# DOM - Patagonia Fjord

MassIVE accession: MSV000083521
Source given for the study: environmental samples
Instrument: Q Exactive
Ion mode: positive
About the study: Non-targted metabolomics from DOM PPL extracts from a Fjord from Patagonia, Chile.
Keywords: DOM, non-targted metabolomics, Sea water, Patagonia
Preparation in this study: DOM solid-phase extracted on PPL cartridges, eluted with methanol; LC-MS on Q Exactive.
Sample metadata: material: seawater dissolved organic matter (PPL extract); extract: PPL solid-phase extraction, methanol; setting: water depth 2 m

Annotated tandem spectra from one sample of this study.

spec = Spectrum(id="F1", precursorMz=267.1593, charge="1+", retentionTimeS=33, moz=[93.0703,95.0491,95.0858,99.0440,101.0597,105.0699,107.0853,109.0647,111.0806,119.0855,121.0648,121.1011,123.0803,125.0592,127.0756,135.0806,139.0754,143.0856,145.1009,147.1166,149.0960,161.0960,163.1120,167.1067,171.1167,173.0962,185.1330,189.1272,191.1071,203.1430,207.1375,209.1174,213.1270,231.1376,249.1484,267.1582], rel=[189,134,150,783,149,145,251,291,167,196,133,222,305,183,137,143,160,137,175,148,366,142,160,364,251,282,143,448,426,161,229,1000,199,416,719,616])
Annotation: The ion is C15H23O4+.
Peaks:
93.0703 = C7H9+ (C8H14O4 lost)
95.0491 = C6H7O+ (C9H16O3 lost)
95.0858 = C7H11+ (C8H12O4 lost)
99.0440 = C5H7O2+ (C10H16O2 lost)
101.0597 = C5H9O2+ (C10H14O2 lost)
105.0699 = C8H9+ (C7H14O4 lost)
107.0853 = C8H11+ (C7H12O4 lost)
109.0647 = C7H9O+ (C8H14O3 lost)
111.0806 = C7H11O+ (C8H12O3 lost)
119.0855 = C9H11+ (C6H12O4 lost)
121.0648 = C8H9O+ (C7H14O3 lost)
125.0592 = C7H9O2+ (C8H14O2 lost)
127.0756 = C7H11O2+ (C8H12O2 lost)
139.0754 = C8H11O2+ (C7H12O2 lost)
143.0856 = C11H11+ (C4H12O4 lost)
145.1009 = C11H13+ (C4H10O4 lost)
147.1166 = C11H15+ (C4H8O4 lost)
161.0960 = C11H13O+ (C4H10O3 lost)
163.1120 = C11H15O+ (C4H8O3 lost)
167.1067 = C10H15O2+ (C5H8O2 lost)
171.1167 = C13H15+ (C2H8O4 lost)
173.0962 = C12H13O+ (C3H10O3 lost)
185.1330 = C14H17+ (CH6O4 lost)
189.1272 = C13H17O+ (C2H6O3 lost)
191.1071 = C12H15O2+ (C3H8O2 lost)
203.1430 = C14H19O+ (CH2O2 + H2O lost)
207.1375 = C13H19O2+ (C2H4O2 lost)
209.1174 = C12H17O3+ (C3H6O lost)
213.1270 = C15H17O+ (3 H2O lost)
231.1376 = C15H19O2+ (2 H2O lost)
249.1484 = C15H21O3+ (H2O lost)
267.1582 = C15H23O4+ precursor

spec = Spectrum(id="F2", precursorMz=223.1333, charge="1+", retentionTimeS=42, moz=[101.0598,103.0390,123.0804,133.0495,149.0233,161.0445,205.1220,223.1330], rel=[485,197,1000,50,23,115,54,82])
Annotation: The ion is C13H19O3+.
Peaks:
101.0598 = C5H9O2+ (C8H10O lost)
103.0390 = C4H7O3+ (C9H12 lost)
205.1220 = C13H17O2+ (H2O lost)
223.1330 = C13H19O3+ precursor

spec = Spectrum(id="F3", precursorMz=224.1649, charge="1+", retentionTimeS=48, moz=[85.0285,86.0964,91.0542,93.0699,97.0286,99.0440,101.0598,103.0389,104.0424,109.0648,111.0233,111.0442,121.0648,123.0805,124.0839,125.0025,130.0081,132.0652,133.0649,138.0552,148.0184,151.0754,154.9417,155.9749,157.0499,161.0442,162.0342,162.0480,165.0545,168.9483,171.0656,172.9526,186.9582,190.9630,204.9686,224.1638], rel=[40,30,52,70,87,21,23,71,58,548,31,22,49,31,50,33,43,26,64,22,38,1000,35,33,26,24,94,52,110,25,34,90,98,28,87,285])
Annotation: The ion is C13H22NO2+.
Peaks:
91.0542 = C7H7+ (C6H15NO2 lost)
93.0699 = C7H9+ (C6H13NO2 lost)
97.0286 = C5H5O2+ (C8H17N lost)
109.0648 = C7H9O+ (C6H13NO lost)
121.0648 = C8H9O+ (C5H13NO lost)
151.0754 = C9H11O2+ (C4H11N lost)
224.1638 = C13H22NO2+ precursor

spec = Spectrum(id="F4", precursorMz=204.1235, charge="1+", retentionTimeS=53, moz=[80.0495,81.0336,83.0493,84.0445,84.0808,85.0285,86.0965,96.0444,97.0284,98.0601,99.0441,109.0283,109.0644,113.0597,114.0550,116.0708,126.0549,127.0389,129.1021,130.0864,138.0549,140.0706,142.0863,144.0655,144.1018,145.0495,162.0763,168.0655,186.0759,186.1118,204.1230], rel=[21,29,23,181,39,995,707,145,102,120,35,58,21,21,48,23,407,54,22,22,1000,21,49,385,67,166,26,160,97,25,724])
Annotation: The ion is C9H18NO4+.
Peaks:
84.0445 = C4H6NO+ (C5H12O3 lost)
85.0285 = C4H5O2+ (C5H13NO2 lost)
86.0965 = C5H12N+ (C4H6O4 lost)
96.0444 = C5H6NO+ (C4H12O3 lost)
97.0284 = C5H5O2+ (C4H13NO2 lost)
98.0601 = C5H8NO+ (C4H10O3 lost)
109.0283 = C6H5O2+ (C3H13NO2 lost)
114.0550 = C5H8NO2+ (C4H10O2 lost)
126.0549 = C6H8NO2+ (C3H10O2 lost)
127.0389 = C6H7O3+ (C3H11NO lost)
138.0549 = C7H8NO2+ (C2H10O2 lost)
142.0863 = C7H12NO2+ (C2H6O2 lost)
144.0655 = C6H10NO3+ (C3H8O lost)
144.1018 = C7H14NO2+ (C2H4O2 lost)
145.0495 = C6H9O4+ (C3H9N lost)
204.1230 = C9H18NO4+ precursor

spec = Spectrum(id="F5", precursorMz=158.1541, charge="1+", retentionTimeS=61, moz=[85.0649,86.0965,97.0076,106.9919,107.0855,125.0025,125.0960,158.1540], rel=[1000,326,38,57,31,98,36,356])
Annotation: Likely formula C9H19NO ([M+H]+, ion C9H20NO+).
Peaks:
85.0649 = C5H9O+ (C4H11N lost)
86.0965 = C5H12N+ (C4H8O lost)
158.1540 = C9H20NO+ precursor
Possible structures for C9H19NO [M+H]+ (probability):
5-(diethylamino)pentan-2-one, CCN(CC)CCCC(C)=O, p=0.24
none of these, p=0.76

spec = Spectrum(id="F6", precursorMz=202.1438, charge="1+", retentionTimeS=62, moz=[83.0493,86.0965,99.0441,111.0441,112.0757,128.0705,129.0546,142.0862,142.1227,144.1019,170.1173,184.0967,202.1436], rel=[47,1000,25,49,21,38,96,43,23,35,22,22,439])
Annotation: The ion is C10H20NO3+.
Peaks:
83.0493 = C5H7O+ (C5H13NO2 lost)
86.0965 = C5H12N+ (C5H8O3 lost)
111.0441 = C6H7O2+ (C4H13NO lost)
129.0546 = C6H9O3+ (C4H11N lost)
142.0862 = C7H12NO2+ (C3H8O lost)
202.1436 = C10H20NO3+ precursor

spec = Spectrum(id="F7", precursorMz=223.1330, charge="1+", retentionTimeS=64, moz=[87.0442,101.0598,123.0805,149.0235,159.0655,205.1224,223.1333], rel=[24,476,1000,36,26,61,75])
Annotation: The ion is C13H19O3+.
Peaks:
101.0598 = C5H9O2+ (C8H10O lost)
205.1224 = C13H17O2+ (H2O lost)
223.1333 = C13H19O3+ precursor

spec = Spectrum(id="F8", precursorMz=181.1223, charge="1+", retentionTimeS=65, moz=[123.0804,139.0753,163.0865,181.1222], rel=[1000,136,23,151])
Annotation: Likely formula C11H16O2 ([M+H]+, ion C11H17O2+).
Peaks:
139.0753 = C8H11O2+ (C3H6 lost)
181.1222 = C11H17O2+ precursor
Possible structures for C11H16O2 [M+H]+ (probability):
3,4,4-trimethyl-5-(2-oxopropyl)cyclopent-2-en-1-one, CC(=O)CC1C(=O)C=C(C)C1(C)C, p=0.07
3-methyl-2-(3-oxobutyl)cyclohex-2-en-1-one, CC(=O)CCC1=C(C)CCCC1=O, p=0.06
none of these, p=0.87

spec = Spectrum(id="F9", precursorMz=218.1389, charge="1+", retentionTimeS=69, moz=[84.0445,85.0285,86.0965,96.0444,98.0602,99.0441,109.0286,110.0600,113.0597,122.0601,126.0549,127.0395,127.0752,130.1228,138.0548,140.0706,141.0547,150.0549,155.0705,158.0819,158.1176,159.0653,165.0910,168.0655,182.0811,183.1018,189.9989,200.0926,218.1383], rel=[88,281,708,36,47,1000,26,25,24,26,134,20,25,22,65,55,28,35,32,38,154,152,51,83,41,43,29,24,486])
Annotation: The ion is C10H20NO4+.
Peaks:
84.0445 = C4H6NO+ (C6H14O3 lost)
85.0285 = C4H5O2+ (C6H15NO2 lost)
86.0965 = C5H12N+ (C5H8O4 lost)
98.0602 = C5H8NO+ (C5H12O3 lost)
99.0441 = C5H7O2+ (C5H13NO2 lost)
138.0548 = C7H8NO2+ (C3H12O2 lost)
140.0706 = C7H10NO2+ (C3H10O2 lost)
158.1176 = C8H16NO2+ (C2H4O2 lost)
159.0653 = C7H11O4+ (C3H9N lost)
165.0910 = C10H13O2+ (2 H2O + NH3 lost)
183.1018 = C10H15O3+ (H2O + NH3 lost)
218.1383 = C10H20NO4+ precursor
Possible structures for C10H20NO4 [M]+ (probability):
[(2R)-2-acetyloxy-4-methoxy-4-oxobutyl]-trimethylazanium, COC(=O)CC(C[N+](C)(C)C)OC(C)=O, p=0.10
none of these, p=0.90

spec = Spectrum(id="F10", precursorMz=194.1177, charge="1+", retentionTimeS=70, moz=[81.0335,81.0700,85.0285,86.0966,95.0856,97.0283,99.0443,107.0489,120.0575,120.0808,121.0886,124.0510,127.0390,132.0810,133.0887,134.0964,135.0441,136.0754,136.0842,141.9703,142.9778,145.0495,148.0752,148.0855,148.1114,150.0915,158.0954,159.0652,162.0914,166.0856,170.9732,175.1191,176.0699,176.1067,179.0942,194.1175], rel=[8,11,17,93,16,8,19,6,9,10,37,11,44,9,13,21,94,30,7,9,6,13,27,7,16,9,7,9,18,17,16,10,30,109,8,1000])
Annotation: Best formula C11H15NO2 as [M+H]+; not identified further.
Peaks:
81.0335 = C5H5O+ (C6H11NO lost)
81.0700 = C6H9+ (C5H7NO2 lost)
85.0285 = C4H5O2+ (C7H11N lost)
86.0966 = C5H12N+ (C6H4O2 lost)
95.0856 = C7H11+ (C4H5NO2 lost)
97.0283 = C5H5O2+ (C6H11N lost)
99.0443 = C5H7O2+ (C6H9N lost)
107.0489 = C7H7O+ (C4H9NO lost)
120.0808 = C8H10N+ (C3H6O2 lost)
124.0510 = C7H8O2+•
132.0810 = C9H10N+ (C2H6O2 lost)
134.0964 = C9H12N+ (C2H4O2 lost)
135.0441 = C8H7O2+ (C3H9N lost)
136.0754 = C8H10NO+ (C3H6O lost)
148.0752 = C9H10NO+ (C2H6O lost)
148.1114 = C10H14N+ (CH2O2 lost)
150.0915 = C9H12NO+ (C2H4O lost)
162.0914 = C10H12NO+ (CH4O lost)
166.0856 = C9H12NO2+ (C2H4 lost)
176.1067 = C11H14NO+ (H2O lost)
194.1175 = C11H16NO2+ precursor

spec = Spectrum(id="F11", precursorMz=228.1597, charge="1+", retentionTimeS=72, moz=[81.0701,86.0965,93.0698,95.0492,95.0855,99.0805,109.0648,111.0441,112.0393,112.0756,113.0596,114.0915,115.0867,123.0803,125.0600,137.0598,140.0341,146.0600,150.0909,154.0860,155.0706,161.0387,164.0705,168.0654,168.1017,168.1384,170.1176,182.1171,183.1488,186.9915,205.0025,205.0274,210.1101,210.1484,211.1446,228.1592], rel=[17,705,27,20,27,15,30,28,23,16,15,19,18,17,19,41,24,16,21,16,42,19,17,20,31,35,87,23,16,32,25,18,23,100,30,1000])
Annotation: Likely formula C12H21NO3 ([M+H]+, ion C12H22NO3+).
Peaks:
86.0965 = C5H12N+ (C7H10O3 lost)
109.0648 = C7H9O+ (C5H13NO2 lost)
111.0441 = C6H7O2+ (C6H15NO lost)
155.0706 = C8H11O3+ (C4H11N lost)
168.1017 = C9H14NO2+ (C3H8O lost)
168.1384 = C10H18NO+ (C2H4O2 lost)
170.1176 = C9H16NO2+ (C3H6O lost)
210.1484 = C12H20NO2+ (H2O lost)
228.1592 = C12H22NO3+ precursor

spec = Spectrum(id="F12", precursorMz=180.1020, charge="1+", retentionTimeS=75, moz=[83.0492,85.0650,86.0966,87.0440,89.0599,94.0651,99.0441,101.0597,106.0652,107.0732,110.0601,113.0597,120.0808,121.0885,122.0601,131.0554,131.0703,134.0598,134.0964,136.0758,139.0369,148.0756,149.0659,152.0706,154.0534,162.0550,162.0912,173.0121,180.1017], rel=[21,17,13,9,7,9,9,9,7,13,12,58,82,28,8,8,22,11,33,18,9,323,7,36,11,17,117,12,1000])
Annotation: Likely formula C10H13NO2 ([M+H]+, ion C10H14NO2+).
Peaks:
83.0492 = C5H7O+ (C5H7NO lost)
85.0650 = C5H9O+ (C5H5NO lost)
113.0597 = C6H9O2+ (C4H5N lost)
120.0808 = C8H10N+ (C2H4O2 lost)
134.0964 = C9H12N+ (CH2O2 lost)
136.0758 = C8H10NO+ (C2H4O lost)
148.0756 = C9H10NO+ (CH4O lost)
152.0706 = C8H10NO2+ (C2H4 lost)
162.0912 = C10H12NO+ (H2O lost)
180.1017 = C10H14NO2+ precursor

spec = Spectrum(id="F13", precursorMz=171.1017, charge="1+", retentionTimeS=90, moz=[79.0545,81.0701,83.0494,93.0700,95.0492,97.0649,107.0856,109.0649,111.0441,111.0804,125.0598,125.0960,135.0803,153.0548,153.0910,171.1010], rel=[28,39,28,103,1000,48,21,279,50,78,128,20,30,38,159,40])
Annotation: The ion is C9H15O3+.
Peaks:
93.0700 = C7H9+ (C2H6O3 lost)
95.0492 = C6H7O+ (C3H8O2 lost)
97.0649 = C6H9O+ (C3H6O2 lost)
109.0649 = C7H9O+ (C2H6O2 lost)
111.0441 = C6H7O2+ (C3H8O lost)
111.0804 = C7H11O+ (C2H4O2 lost)
125.0598 = C7H9O2+ (C2H6O lost)
153.0910 = C9H13O2+ (H2O lost)
171.1010 = C9H15O3+ precursor

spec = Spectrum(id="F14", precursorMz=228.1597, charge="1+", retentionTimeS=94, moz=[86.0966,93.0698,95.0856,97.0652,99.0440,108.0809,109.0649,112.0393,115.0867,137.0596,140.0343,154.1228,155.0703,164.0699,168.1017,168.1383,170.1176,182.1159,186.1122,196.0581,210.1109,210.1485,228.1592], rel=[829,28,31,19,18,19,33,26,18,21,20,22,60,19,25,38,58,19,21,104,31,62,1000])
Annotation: Likely formula C12H21NO3 ([M+H]+, ion C12H22NO3+).
Peaks:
86.0966 = C5H12N+ (C7H10O3 lost)
155.0703 = C8H11O3+ (C4H11N lost)
168.1383 = C10H18NO+ (C2H4O2 lost)
170.1176 = C9H16NO2+ (C3H6O lost)
210.1485 = C12H20NO2+ (H2O lost)
228.1592 = C12H22NO3+ precursor

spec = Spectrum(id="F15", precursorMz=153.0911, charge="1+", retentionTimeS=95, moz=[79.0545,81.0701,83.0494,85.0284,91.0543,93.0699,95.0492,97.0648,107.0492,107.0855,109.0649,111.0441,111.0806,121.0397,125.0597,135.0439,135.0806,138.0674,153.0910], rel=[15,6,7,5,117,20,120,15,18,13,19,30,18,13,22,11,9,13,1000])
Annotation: The ion is C9H13O2+.
Peaks:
79.0545 = C6H7+ (C3H6O2 lost)
81.0701 = C6H9+ (C3H4O2 lost)
83.0494 = C5H7O+ (C4H6O lost)
85.0284 = C4H5O2+ (C5H8 lost)
91.0543 = C7H7+ (C2H6O2 lost)
93.0699 = C7H9+ (C2H4O2 lost)
95.0492 = C6H7O+ (C3H6O lost)
97.0648 = C6H9O+ (C3H4O lost)
107.0492 = C7H7O+ (C2H6O lost)
107.0855 = C8H11+ (CH2O2 lost)
109.0649 = C7H9O+ (C2H4O lost)
111.0441 = C6H7O2+ (C3H6 lost)
111.0806 = C7H11O+ (C2H2O lost)
125.0597 = C7H9O2+ (C2H4 lost)
138.0674 = C8H10O2+•
153.0910 = C9H13O2+ precursor

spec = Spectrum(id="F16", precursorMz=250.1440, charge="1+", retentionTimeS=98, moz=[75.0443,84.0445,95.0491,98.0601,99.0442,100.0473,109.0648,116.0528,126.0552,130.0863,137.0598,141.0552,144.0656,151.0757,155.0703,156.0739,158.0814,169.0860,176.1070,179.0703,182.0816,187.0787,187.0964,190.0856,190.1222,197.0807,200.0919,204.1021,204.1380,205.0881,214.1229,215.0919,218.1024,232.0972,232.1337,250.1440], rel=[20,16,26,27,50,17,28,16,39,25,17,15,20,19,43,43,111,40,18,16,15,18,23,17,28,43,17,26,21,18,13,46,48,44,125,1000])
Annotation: The ion is C14H20NO3+.
Peaks:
75.0443 = C3H7O2+ (C11H13NO lost)
84.0445 = C4H6NO+ (C10H14O2 lost)
95.0491 = C6H7O+ (C8H13NO2 lost)
98.0601 = C5H8NO+ (C9H12O2 lost)
99.0442 = C5H7O2+ (C9H13NO lost)
109.0648 = C7H9O+ (C7H11NO2 lost)
126.0552 = C6H8NO2+ (C8H12O lost)
130.0863 = C6H12NO2+ (C8H8O lost)
137.0598 = C8H9O2+ (C6H11NO lost)
141.0552 = C7H9O3+ (C7H11N lost)
144.0656 = C6H10NO3+ (C8H10 lost)
151.0757 = C9H11O2+ (C5H9NO lost)
155.0703 = C8H11O3+ (C6H9N lost)
158.0814 = C7H12NO3+ (C7H8 lost)
169.0860 = C9H13O3+ (C5H7N lost)
176.1070 = C11H14NO+ (C3H6O2 lost)
179.0703 = C10H11O3+ (C4H9N lost)
182.0816 = C9H12NO3+ (C5H8 lost)
190.0856 = C11H12NO2+ (C3H8O lost)
190.1222 = C12H16NO+ (C2H4O2 lost)
204.1021 = C12H14NO2+ (C2H6O lost)
204.1380 = C13H18NO+ (CH2O2 lost)
214.1229 = C14H16NO+ (2 H2O lost)
232.1337 = C14H18NO2+ (H2O lost)
250.1440 = C14H20NO3+ precursor

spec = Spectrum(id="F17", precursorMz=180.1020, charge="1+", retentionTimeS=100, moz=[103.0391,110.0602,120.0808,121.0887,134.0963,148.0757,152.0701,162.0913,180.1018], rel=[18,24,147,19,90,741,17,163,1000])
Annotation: The ion is C10H14NO2+.
Peaks:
120.0808 = C8H10N+ (C2H4O2 lost)
134.0963 = C9H12N+ (CH2O2 lost)
148.0757 = C9H10NO+ (CH4O lost)
162.0913 = C10H12NO+ (H2O lost)
180.1018 = C10H14NO2+ precursor

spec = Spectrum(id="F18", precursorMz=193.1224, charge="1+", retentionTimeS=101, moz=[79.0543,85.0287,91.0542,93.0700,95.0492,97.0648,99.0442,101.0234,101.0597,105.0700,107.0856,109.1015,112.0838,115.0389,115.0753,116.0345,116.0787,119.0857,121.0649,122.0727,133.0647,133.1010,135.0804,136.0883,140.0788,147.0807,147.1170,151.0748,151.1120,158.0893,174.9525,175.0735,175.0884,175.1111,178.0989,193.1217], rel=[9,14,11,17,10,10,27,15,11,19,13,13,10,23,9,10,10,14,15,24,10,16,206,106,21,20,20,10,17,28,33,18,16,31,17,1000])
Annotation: The ion is C12H17O2+.
Peaks:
79.0543 = C6H7+ (C6H10O2 lost)
85.0287 = C4H5O2+ (C8H12 lost)
91.0542 = C7H7+ (C5H10O2 lost)
93.0700 = C7H9+ (C5H8O2 lost)
95.0492 = C6H7O+ (C6H10O lost)
97.0648 = C6H9O+ (C6H8O lost)
99.0442 = C5H7O2+ (C7H10 lost)
101.0597 = C5H9O2+ (C7H8 lost)
105.0700 = C8H9+ (C4H8O2 lost)
107.0856 = C8H11+ (C4H6O2 lost)
109.1015 = C8H13+ (C4H4O2 lost)
115.0753 = C6H11O2+ (C6H6 lost)
119.0857 = C9H11+ (C3H6O2 lost)
121.0649 = C8H9O+ (C4H8O lost)
122.0727 = C8H10O+•
133.0647 = C9H9O+ (C3H8O lost)
136.0883 = C9H12O+•
147.0807 = C10H11O+ (C2H6O lost)
147.1170 = C11H15+ (CH2O2 lost)
151.0748 = C9H11O2+ (C3H6 lost)
151.1120 = C10H15O+ (C2H2O lost)
175.1111 = C12H15O+ (H2O lost)
193.1217 = C12H17O2+ precursor
